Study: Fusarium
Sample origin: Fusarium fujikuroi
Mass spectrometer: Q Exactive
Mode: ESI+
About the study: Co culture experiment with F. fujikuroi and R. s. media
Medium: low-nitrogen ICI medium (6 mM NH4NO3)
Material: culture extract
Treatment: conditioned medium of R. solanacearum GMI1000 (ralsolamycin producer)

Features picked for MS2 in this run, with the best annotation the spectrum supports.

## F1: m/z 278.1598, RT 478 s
+++ [> 25 %]: [101.0605 [C5H9O2+ loss of C7H15NO4], 119.0707 [C5H11O3+ loss of C7H13NO3], 143.0706 [C7H11O3+ loss of C5H13NO3]]
++ [5–25 %]: [73.0658 [C4H9O+], 105.0706 [C8H9+ loss of C4H15NO6], 115.0758 [C6H11O2+ loss of C6H13NO4], 135.0808 [C9H11O+ loss of C3H13NO5], 144.0739, 145.0499 [C6H9O4+ loss of C6H15NO2], 149.0233 [C8H5O3+ loss of C4H19NO3], 219.1744, 261.1846]
+ [≤ 5 %]: [81.0709 [C6H9+ loss of C6H15NO6], 95.0863, 97.0656, 102.0638, 107.0861, 113.0601, 120.0737, 159.1164, 201.1127, 220.1777]
Interpretation: C12H24NO6+; most likely C12H20O6 as [M+NH4]+. No structure assigned.

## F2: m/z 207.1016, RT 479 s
+++ [> 25 %]: [207.1018 [precursor]]
++ [5–25 %]: [105.0705 [C8H9+ loss of C4H6O3], 107.0497 [C7H7O+ loss of C5H8O2], 123.0809 [C8H11O+ loss of C4H4O2], 133.1016 [C10H13+ loss of C2H2O3], 135.0808 [C9H11O+ loss of C3H4O2], 151.0755 [C9H11O2+ loss of C3H4O], 161.0961 [C11H13O+ loss of CH2O2], 169.0860 [C9H13O3+ loss of C3H2]]
+ [≤ 5 %]: [83.0136 [C4H3O2+ loss of C8H12O], 84.9605, 95.0863 [C7H11+ loss of C5H4O3], 105.0343 [C7H5O+ loss of C5H10O2], 107.0861 [C8H11+ loss of C4H4O3], 109.0653 [C7H9O+ loss of C5H6O2], 115.9645, 116.9624, 120.0812, 121.1017 [C9H13+ loss of C3H2O3], 134.9729, 149.0963 [C10H13O+ loss of C2H2O2], 189.0913 [C12H13O2+ loss of H2O]]
Interpretation: The ion is best explained as C12H15O3+.

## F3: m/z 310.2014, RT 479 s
+++ [> 25 %]: [72.0818 [C4H10N+], 86.0973 [C5H12N+], 118.0867 [C5H12NO2+ loss of C12H16O2], 151.1120 [C10H15O+ loss of C7H13NO3], 152.1069 [C9H14NO+ loss of C8H14O3], 264.1958 [C16H26NO2+ loss of CH2O2]]
++ [5–25 %]: [81.0708 [C6H9+], 86.0610 [C4H8NO+], 93.0706 [C7H9+], 105.0705 [C8H9+], 114.0919 [C6H12NO+ loss of C11H16O3], 121.0655 [C8H9O+ loss of C9H19NO3], 133.1017 [C10H13+ loss of C7H15NO4], 143.0706 [C7H11O3+ loss of C10H17NO], 147.1171 [C11H15+ loss of C6H13NO4], 153.1106, 154.1229 [C9H16NO+ loss of C8H12O3], 180.1022 [C10H14NO2+ loss of C7H14O2], 193.1226 [C12H17O2+ loss of C5H11NO2], 198.1128 [C10H16NO3+ loss of C7H12O], 246.1855 [C16H24NO+ loss of CH2O2 + H2O], 308.2951]
Interpretation: C17H28NO4+; most likely C17H27NO4 as [M+H]+. No structure assigned.

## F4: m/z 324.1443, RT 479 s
+++ [> 25 %]: [133.0653 [C9H9O+ loss of C7H13NO5], 161.0599 [C10H9O2+ loss of C6H13NO4]]
++ [5–25 %]: [86.0973 [C5H12N+], 105.0706 [C8H9+], 121.0654 [C8H9O+], 132.1024 [C6H14NO2+ loss of C10H8O4], 134.0685, 162.0633, 193.0865 [C11H13O3+ loss of C5H9NO3]]
+ [≤ 5 %]: [101.0607, 106.0738, 115.0757, 121.1016, 135.0809, 178.0867, 179.0707, 210.1128, 232.0966, 281.0811]
Interpretation: Ion formula C16H22NO6+; adduct and structure open.

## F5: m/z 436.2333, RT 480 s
+++ [> 25 %]: [117.0550 [C5H9O3+], 135.0808 [C9H11O+], 209.1175 [C12H17O3+]]
++ [5–25 %]: [118.0584, 173.0963 [C12H13O+], 210.1209, 251.1275 [C14H19O4+ loss of C9H15NO3]]
+ [≤ 5 %]: [57.0346, 101.0604, 105.0707, 115.0757 [C6H11O2+], 121.0650, 136.0842, 161.0960 [C11H13O+], 165.0911, 181.0863, 191.1071 [C12H15O2+], 191.1791, 209.1908, 227.1999, 252.1312, 403.0433]
Interpretation: C23H34NO7+; most likely C23H30O7 as [M+NH4]+. No structure assigned. Class: Benzene and substituted derivatives.
Possible structures for C23H30O7 [M+NH4]+ (probability): CC(=O)OCC(O)COc1ccc(C(C)(C)c2ccc(OCC(O)CO)cc2)cc1 (in silico) (20%) | CC(=O)OC(CO)COc1ccc(C(C)(C)c2ccc(OCC(O)CO)cc2)cc1 (in silico) (4%) | something else (76%)

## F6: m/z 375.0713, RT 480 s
+++ [> 25 %]: [143.0706, 167.1070, 285.0755 [C16H13O5+ loss of C2H2O4], 311.0552 [C17H11O6+ loss of CH2O2 + H2O], 313.0707 [C17H13O6+ loss of CH2O3], 329.0659 [C17H13O7+ loss of CH2O2], 331.0810 [C17H15O7+ loss of CO2], 339.0504 [C18H11O7+ loss of 2 H2O], 357.0603 [C18H13O8+ loss of H2O]]
++ [5–25 %]: [73.0659, 101.0604, 105.0706 [C8H9+], 115.0758, 122.0275, 301.0721 [C16H13O6+ loss of C2H2O3], 312.0595, 330.0687, 340.0537, 355.2587, 358.0642, 373.1989, 375.0690 [precursor]]
Interpretation: Ion formula C18H15O9+; adduct and structure open.

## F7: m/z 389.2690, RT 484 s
+++ [> 25 %]: [149.0235 [C8H5O3+], 335.2371 [C24H31O+ loss of 3 H2O], 353.2476 [C24H33O2+ loss of 2 H2O], 354.2509, 371.2581 [C24H35O3+ loss of H2O]]
++ [5–25 %]: [57.0710 [C4H9+], 71.0865 [C5H11+], 90.0558, 95.0863 [C7H11+], 167.0342 [C8H7O4+], 209.1321 [C16H17+ loss of C8H20O4], 227.1432 [C16H19O+ loss of C8H18O3], 235.1484, 243.1379 [C16H19O2+ loss of C8H18O2], 245.1535 [C16H21O2+ loss of C8H16O2], 253.1589, 271.1693 [C18H23O2+ loss of C6H14O2], 307.2422 [C23H31+ loss of CH6O4], 311.2011 [C21H27O2+ loss of C3H10O2], 317.2269 [C24H29+ loss of H8O4], 336.2404, 372.2617]
Interpretation: Ion formula C24H37O4+; adduct and structure open.

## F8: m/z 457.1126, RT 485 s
+++ [> 25 %]: [311.0554 [C17H11O6+ loss of C6H10O4], 327.0501 [C17H11O7+ loss of C6H10O3], 339.0502 [C18H11O7+ loss of C5H10O3], 340.0550, 367.0448 [C19H11O8+ loss of C4H10O2]]
++ [5–25 %]: [255.0648 [C15H11O4+], 312.0583, 324.0629, 325.0702 [C18H13O6+ loss of C5H8O4], 328.0526, 341.0646, 350.0424, 351.0497 [C19H11O7+ loss of C4H10O3], 353.0649 [C19H13O7+ loss of C4H8O3], 368.0482, 377.1019 [C22H17O6+ loss of CH4O4], 385.3098, 395.1127 [C22H19O7+ loss of CH2O3], 411.1072 [C22H19O8+ loss of CH2O2], 412.1115, 439.1025 [C23H19O9+ loss of H2O], 440.1070]
Interpretation: Ion formula C23H21O10+; adduct and structure open.

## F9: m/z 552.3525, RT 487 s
+++ [> 25 %]: [162.0762 [C6H12NO4+], 319.2423, 337.2528, 338.2564, 498.3216 [C30H44NO5+ loss of 3 H2O]]
++ [5–25 %]: [114.0555, 117.0550, 135.0809, 173.0962, 199.1484 [C15H19+], 209.1170, 209.1333 [C16H17+], 213.1641 [C16H21+], 227.1434 [C16H19O+], 227.1788, 244.1179 [C11H18NO5+], 293.2270 [C22H29+], 320.2455, 366.2794, 394.2743, 412.2845, 499.3252]
Interpretation: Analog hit: Val-CA | CC(C)C(NC(=O)CCC(C)C1CCC2C3C(O)CC4CC(O)CCC4(C)C3CC(O)C12C)C(=O)O | [M+H]+ | delta +43.9898 | +CO2. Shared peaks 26, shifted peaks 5. So [M+H]+ of C30H49NO8. Most simply a carboxyl group added, position undetermined. Treat the relationship as a lead only.

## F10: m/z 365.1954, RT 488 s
+++ [> 25 %]: [229.1952 [C17H25+ loss of C3H4O6], 273.1848 [C18H25O2+ loss of C2H4O4], 301.1800 [C19H25O3+ loss of CH2O2 + H2O], 329.1747 [C20H25O4+ loss of 2 H2O]]
++ [5–25 %]: [101.0604 [C5H9O2+], 105.0705 [C8H9+], 115.0758 [C6H11O2+], 174.0552, 227.1791 [C17H23+ loss of C3H6O6], 245.1900 [C17H25O+ loss of C3H4O5], 255.1744 [C18H23O+ loss of C2H6O5], 274.1882, 302.1833, 330.1784]
+ [≤ 5 %]: [81.0708, 95.0862, 109.1016 [C8H13+], 121.0653 [C8H9O+], 147.1172 [C11H15+], 230.1987, 303.1868, 347.1859 [C20H27O5+ loss of H2O]]
Interpretation: Best ion formula, uncertain: C20H29O6+.
Possible structures for C20H28O6 [M+H]+ (probability): Gibberellin A100, C=C1C(O)C23CC1(O)CCC2C1(C)CCCC(C)(C(=O)O)C1C3C(=O)O (7%) | C=C1CCC2C(C)(C(=O)O)CCCC2(C)C1CCC(=CC(=O)O)C(=O)O (3%) | something else (90%)

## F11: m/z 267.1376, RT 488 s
+++ [> 25 %]: [181.1014 [C14H13+ loss of C4H6O2], 187.0756 [C12H11O2+ loss of C6H8], 193.1015 [C15H13+ loss of C3H6O2], 223.1482 [C17H19+ loss of CO2], 249.1273 [C18H17O+ loss of H2O], 267.1382 [precursor]]
++ [5–25 %]: [81.0707 [C6H9+ loss of C12H10O2], 93.0706 [C7H9+ loss of C11H10O2], 95.0863 [C7H11+ loss of C11H8O2], 105.0705 [C8H9+ loss of C10H10O2], 107.0497 [C7H7O+ loss of C11H12O], 131.0860 [C10H11+ loss of C8H8O2], 143.0858 [C11H11+ loss of C7H8O2], 155.0857 [C12H11+ loss of C6H8O2], 179.0857 [C14H11+ loss of C4H8O2], 194.1051, 195.1174 [C15H15+ loss of C3H4O2], 221.0971 [C16H13O+ loss of C2H6O], 221.1324 [C17H17+ loss of CH2O2], 225.1123, 239.1067 [C16H15O2+ loss of C2H4], 239.1431 [C17H19O+ loss of CO]]
Interpretation: Ion formula C18H19O2+; adduct and structure open.

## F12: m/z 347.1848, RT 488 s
+++ [> 25 %]: [115.0757 [C6H11O2+], 229.1951 [C17H25+ loss of C3H2O5], 273.1848 [C18H25O2+ loss of C2H2O3], 301.1799 [C19H25O3+ loss of CH2O2]]
++ [5–25 %]: [81.0708 [C6H9+], 95.0863 [C7H11+], 105.0705 [C8H9+], 109.1017 [C8H13+], 135.1170 [C10H15+], 147.1170 [C11H15+], 152.1071, 227.1794 [C17H23+ loss of C3H4O5], 230.1984, 245.1900 [C17H25O+ loss of C3H2O4], 255.1742 [C18H23O+ loss of C2H4O4], 274.1881, 283.1695 [C19H23O2+ loss of CH2O2 + H2O], 285.1849 [C19H25O2+ loss of CH2O3], 302.1833, 329.1747 [C20H25O4+ loss of H2O], 331.1895]
+ [≤ 5 %]: [121.1016 [C9H13+]]
Interpretation: Ion formula C20H27O5+; adduct and structure open.

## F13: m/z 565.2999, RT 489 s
+++ [> 25 %]: [117.0550 [C5H9O3+], 135.0809 [C9H11O+], 173.0963 [C12H13O+], 191.1078 [C12H15O2+], 209.1175 [C12H17O3+]]
++ [5–25 %]: [73.0658 [C4H9O+], 89.0606 [C4H9O2+], 115.0757 [C6H11O2+], 136.0840, 147.0658 [C6H11O4+], 161.0963 [C11H13O+], 174.0996, 191.0918 [C8H15O5+], 210.1209, 227.0836, 281.1745 [C16H25O4+], 307.1545 [C17H23O5+], 319.2434 [C24H31+], 325.1651 [C17H25O6+], 337.2532 [C24H33O+], 412.2860, 563.3673]
Interpretation: C30H45O10+; most likely C30H44O10 as [M+H]+. No structure assigned.

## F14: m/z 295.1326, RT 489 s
+++ [> 25 %]: [185.0964 [C13H13O+ loss of C6H6O2], 251.1425 [C18H19O+ loss of CO2], 295.1328 [precursor]]
++ [5–25 %]: [105.0705 [C8H9+ loss of C11H10O3], 111.0445 [C6H7O2+ loss of C13H12O], 143.0494 [C10H7O+ loss of C9H12O2], 143.0858 [C11H11+ loss of C8H8O3], 157.1013 [C12H13+ loss of C7H6O3], 179.0858 [C14H11+ loss of C5H8O3], 181.1014 [C14H13+ loss of C5H6O3], 186.0998, 187.0755 [C12H11O2+ loss of C7H8O], 193.1016 [C15H13+ loss of C4H6O3], 195.1174 [C15H15+ loss of C4H4O3], 221.1329 [C17H17+ loss of C2H2O3], 223.1481 [C17H19+ loss of C2O3], 249.1273 [C18H17O+ loss of CH2O2], 252.1458, 267.1379 [C18H19O2+ loss of CO]]
+ [≤ 5 %]: [93.0707 [C7H9+], 129.0703 [C10H9+ loss of C9H10O3], 131.0859 [C10H11+ loss of C9H8O3]]
Interpretation: Ion formula C19H19O3+; adduct and structure open.

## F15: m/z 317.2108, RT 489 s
+++ [> 25 %]: [271.2056 [C19H27O+ loss of CH2O2], 299.2007 [C20H27O2+ loss of H2O], 317.2110 [precursor]]
++ [5–25 %]: [73.0658 [C4H9O+], 101.0604 [C5H9O2+], 105.0705 [C8H9+], 109.1017 [C8H13+], 121.1016 [C9H13+ loss of C11H16O3], 135.1173 [C10H15+ loss of C10H14O3], 137.0964 [C9H13O+ loss of C11H16O2], 149.0965 [C10H13O+ loss of C10H16O2], 153.0549 [C8H9O3+ loss of C12H20], 153.0911 [C9H13O2+ loss of C11H16O], 163.1119 [C11H15O+ loss of C9H14O2], 165.0911 [C10H13O2+ loss of C10H16O], 225.1641 [C17H21+ loss of C3H8O3], 243.1745 [C17H23O+ loss of C3H6O2], 243.2109 [C18H27+ loss of C2H2O3], 253.1951 [C19H25+ loss of CH2O2 + H2O], 254.1978, 272.2089, 300.2042]
Interpretation: Ion formula C20H29O3+; adduct and structure open.

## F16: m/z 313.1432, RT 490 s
+++ [> 25 %]: [105.0341 [C7H5O+], 223.1483 [C17H19+ loss of C2H2O4], 239.1430 [C17H19O+ loss of C2H2O3], 249.0911 [C17H13O2+ loss of C2H8O2], 251.1430 [C18H19O+ loss of CH2O3], 267.1379 [C18H19O2+ loss of CH2O2], 285.1488 [C18H21O3+ loss of CO]]
++ [5–25 %]: [81.0707 [C6H9+], 143.0857 [C11H11+ loss of C8H10O4], 143.1068 [C8H15O2+ loss of C11H6O2], 179.1434, 181.1014 [C14H13+ loss of C5H8O4], 187.0756 [C12H11O2+ loss of C7H10O2], 193.1015 [C15H13+ loss of C4H8O4], 195.1175 [C15H15+ loss of C4H6O4], 221.0965 [C16H13O+ loss of C3H8O3], 224.1515, 240.1465, 250.0948, 252.1468, 268.1414, 295.1331 [C19H19O3+ loss of H2O]]
Interpretation: Ion formula C19H21O4+; adduct and structure open.

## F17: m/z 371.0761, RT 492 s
+++ [> 25 %]: [329.0295 [C16H9O8+ loss of C3H6]]
++ [5–25 %]: [69.0345 [C4H5O+], 105.0706 [C8H9+], 301.1071, 327.0498 [C17H11O7+ loss of C2H4O], 327.0869 [C18H15O6+ loss of CO2], 330.0328, 335.2372, 353.0648 [C19H13O7+ loss of H2O], 353.1029, 353.2477, 354.2509, 355.2622, 371.0760 [precursor]]
+ [≤ 5 %]: [121.0654, 253.1955, 295.0615, 309.0766, 325.0713 [C18H13O6+ loss of CH2O2], 329.1010, 338.0778, 369.0594]
Interpretation: Ion formula C19H15O8+; adduct and structure open. Another ion of the same compound would help confirm this.

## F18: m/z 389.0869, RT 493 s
+++ [> 25 %]: [329.0294 [C16H9O8+ loss of C3H8O]]
++ [5–25 %]: [69.0345 [C4H5O+], 149.0236 [C8H5O3+], 303.0501 [C15H11O7+ loss of C4H6O2], 327.0865 [C18H15O6+ loss of CH2O3], 330.0327, 335.2368, 353.0659 [C19H13O7+ loss of 2 H2O], 353.2475, 371.0761 [C19H15O8+ loss of H2O]]
+ [≤ 5 %]: [71.0865, 105.0706, 115.0758, 245.1535, 295.0602, 309.0760, 317.2263, 327.0495, 336.2408, 354.2508, 371.2583, 372.0805]
Interpretation: C19H17O9+; most likely C19H16O9 as [M+H]+. No structure assigned.

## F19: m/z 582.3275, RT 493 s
+++ [> 25 %]: [117.0551 [C5H9O3+], 135.0809 [C9H11O+], 173.0963 [C12H13O+], 191.1070 [C12H15O2+], 209.1175 [C12H17O3+], 281.1750 [C16H25O4+], 307.1542 [C17H23O5+]]
++ [5–25 %]: [57.0346 [C3H5O+], 73.0658 [C4H9O+], 115.0760 [C6H11O2+], 136.0842, 161.0963 [C11H13O+], 174.0999, 191.0913 [C8H15O5+], 210.1212, 263.1644 [C16H23O3+], 319.2431 [C24H31+], 325.1647 [C17H25O6+], 337.2522 [C24H33O+], 412.2850 [C26H38NO3+ loss of C4H10O7], 466.3300, 484.3402]
Interpretation: C30H48NO10+; most likely C30H44O10 as [M+NH4]+. No structure assigned.

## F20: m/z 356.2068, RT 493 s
+++ [> 25 %]: [83.0500 [C5H7O+], 93.0708 [C7H9+], 105.0705 [C8H9+], 109.0655 [C7H9O+], 125.0603 [C7H9O2+], 135.0809 [C9H11O+], 139.0758 [C8H11O2+], 151.0392 [C8H7O3+], 153.0911 [C9H13O2+], 165.0913 [C10H13O2+ loss of C8H17NO4], 175.1120 [C12H15O+ loss of C6H15NO5], 203.1070, 237.1121 [C13H17O4+ loss of C5H13NO2], 249.0913, 311.0551, 311.0917, 339.0497]
++ [5–25 %]: [95.0865 [C7H11+], 111.0808 [C7H11O+], 121.0652 [C8H9O+], 167.0705 [C9H11O3+ loss of C9H19NO3], 339.0871]
Interpretation: C18H30NO6+; most likely C18H26O6 as [M+NH4]+. No structure assigned.

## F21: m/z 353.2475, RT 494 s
+++ [> 25 %]: [95.0864 [C7H11+], 101.0604 [C5H9O2+], 105.0706 [C8H9+], 115.0759 [C6H11O2+], 121.0653 [C8H9O+], 223.1484 [C17H19+ loss of C7H14O2], 235.1481 [C18H19+ loss of C6H14O2], 239.0526, 241.1041, 245.1534 [C16H21O2+ loss of C8H12], 253.1590 [C18H21O+ loss of C6H12O], 267.1383 [C18H19O2+ loss of C6H14], 271.1695 [C18H23O2+ loss of C6H10], 297.1852 [C20H25O2+ loss of C4H8], 308.9009, 317.2278 [C24H29+ loss of 2 H2O], 327.0497, 335.2376 [C24H31O+ loss of H2O]]
++ [5–25 %]: [107.0861 [C8H11+], 145.1014 [C11H13+], 225.1632, 285.1857 [C19H25O2+ loss of C5H8]]
Interpretation: Ion formula C24H33O2+; adduct and structure open.

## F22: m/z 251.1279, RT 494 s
+++ [> 25 %]: [105.0342 [C7H5O+ loss of C7H14O3], 105.0706 [C8H9+ loss of C6H10O4]]
++ [5–25 %]: [106.0375, 106.0739, 129.0551 [C6H9O3+ loss of C8H10O]]
+ [≤ 5 %]: [111.0445 [C6H7O2+ loss of C8H12O2], 117.0551, 121.0289, 143.0497, 149.0964, 191.0343, 221.0961, 222.0997, 233.0807]
Interpretation: C14H19O4+; most likely C14H18O4 as [M+H]+. No structure assigned.
Possible structures for C14H18O4 [M+H]+ (probability): 6-oxo-6-(2-phenylethoxy)hexanoic acid, O=C(O)CCCCC(=O)OCCc1ccccc1 (in silico) (10%) | phenethyl 5-hydroxy-4-oxohexanoate, CC(O)C(=O)CCC(=O)OCCc1ccccc1 (6%) | something else (84%)

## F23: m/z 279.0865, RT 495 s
+++ [> 25 %]: [177.0185 [C9H5O4+ loss of C5H10O2], 191.0343 [C10H7O4+ loss of C4H8O2], 219.0654 [C12H11O4+ loss of C2H4O2]]
++ [5–25 %]: [115.0758 [C6H11O2+ loss of C8H4O4], 163.0389 [C9H7O3+ loss of C5H8O3], 163.0754 [C10H11O2+ loss of C4H4O4], 191.0704 [C11H11O3+ loss of C3H4O3], 192.0376, 220.0686]
+ [≤ 5 %]: [101.0604, 105.0705, 125.0238, 135.0807, 178.0219, 192.0739, 219.1741, 237.0757]
Interpretation: C14H15O6+; most likely C14H14O6 as [M+H]+. No structure assigned.

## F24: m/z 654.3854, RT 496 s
+++ [> 25 %]: [135.0809 [C9H11O+], 173.0964 [C12H13O+], 189.0761 [C8H13O5+], 227.1431 [C16H19O+], 319.2425 [C24H31+], 337.2527 [C24H33O+], 338.2560, 412.2845 [C26H38NO3+], 413.2880, 466.3315 [C27H46O6+•]]
++ [5–25 %]: [73.0658 [C4H9O+], 76.0404 [C2H6NO2+], 130.0864 [C6H12NO2+], 151.0393 [C8H7O3+], 158.0818 [C7H12NO3+], 191.1066 [C12H15O2+], 199.1485 [C15H19+], 209.1170 [C12H17O3+], 209.1332 [C16H17+], 307.1181 [C16H19O6+], 320.2458, 484.3428 [C30H46NO4+ loss of C4H10O7]]
Interpretation: C34H56NO11+; most likely C34H55NO11 as [M+H]+. No structure assigned. Class: Steroids and steroid derivatives.

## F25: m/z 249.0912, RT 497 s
+++ [> 25 %]: [105.0342 [C7H5O+ loss of C10H8O]]
++ [5–25 %]: [105.0705, 106.0375, 143.0496 [C10H7O+ loss of C7H6O], 221.0964 [C16H13O+ loss of CO], 249.0910 [precursor]]
+ [≤ 5 %]: [115.0547, 121.0289, 129.0552, 193.1016 [C15H13+ loss of C2O2], 203.0863, 222.0999, 231.0808, 233.0807]
Interpretation: Ion formula C17H13O2+; adduct and structure open.
